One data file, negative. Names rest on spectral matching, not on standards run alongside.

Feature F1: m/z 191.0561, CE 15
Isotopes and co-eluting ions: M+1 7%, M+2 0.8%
- 73.0306=2
- 75.0090=6
- 81.0389=4
- 83.0514=2 [C5H7O-]
- 85.0295=13 [C4H5O2-]
- 96.9594=4
- 105.0020=3
- 108.0207=4
- 109.0294=8 [C6H5O2-]
- 111.0092=3 [C5H3O3-]
- 111.0461=8 [C6H7O2-]
- 120.9973=2
- 127.0394=8 [C6H7O3-]
- 129.0195=5
- 153.0169=3
- 171.0324=5
- 173.0456=7 [C7H9O5-]
- 191.0559=100 [C7H11O6- (precursor)]
Assignment: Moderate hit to Quinic acid, O=C(O)C1(O)CC(O)C(O)C(O)C1; C7H12O6 as [M-H]-. The formula is firmer than the structure. Retention 0.8 min.

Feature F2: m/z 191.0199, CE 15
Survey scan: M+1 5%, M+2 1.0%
- 67.0186=4
- 85.0294=19 [C4H5O2-]
- 87.0090=22 [C3H3O3-]
- 111.0088=100 [C5H3O3-]
- 112.0120=6
- 129.0208=3 [C5H5O4-]
Assignment: Putatively Citric acid (C6H8O7, [M-H]-): O=C(O)CC(O)(CC(=O)O)C(=O)O. Retention 0.9 min.

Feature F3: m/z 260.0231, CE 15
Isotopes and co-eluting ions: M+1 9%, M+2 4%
- 93.0356=19 [C6H5O-]
- 106.9816=11 [C2H3O3S-]
- 119.0516=50 [C8H7O-]
- 120.0567=13
- 124.0072=55 [C2H6NO3S-]
- 135.0457=18 [C8H7O2-]
- 136.0775=12 [C8H10NO-]
- 150.0310=26
- 163.0397=11 [C9H7O3-]
- 164.1506=8
- 165.0564=23 [C9H9O3-]
- 180.0666=100 [C9H10NO3-]
- 181.0683=8
- 199.0068=19 [C8H7O4S-]
- 199.0110=7
- 215.0013=34 [C8H7O5S-]
- 220.0619=10
- 260.0238=37 [C9H10NO6S- (precursor)]
Assignment: Likely formula C9H11NO6S ([M-H]-, ion C9H10NO6S-). Retention 0.9 min.
Chance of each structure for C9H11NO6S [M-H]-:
  tyrosine O-sulfate, NC(Cc1ccc(OS(=O)(=O)O)cc1)C(=O)O 37%
  2-amino-3-(2-sulfooxyphenyl)propanoic acid, NC(Cc1ccccc1OS(=O)(=O)O)C(=O)O 6%
  not listed 57%

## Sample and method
MS platform: Waters SYNAPT G2-S
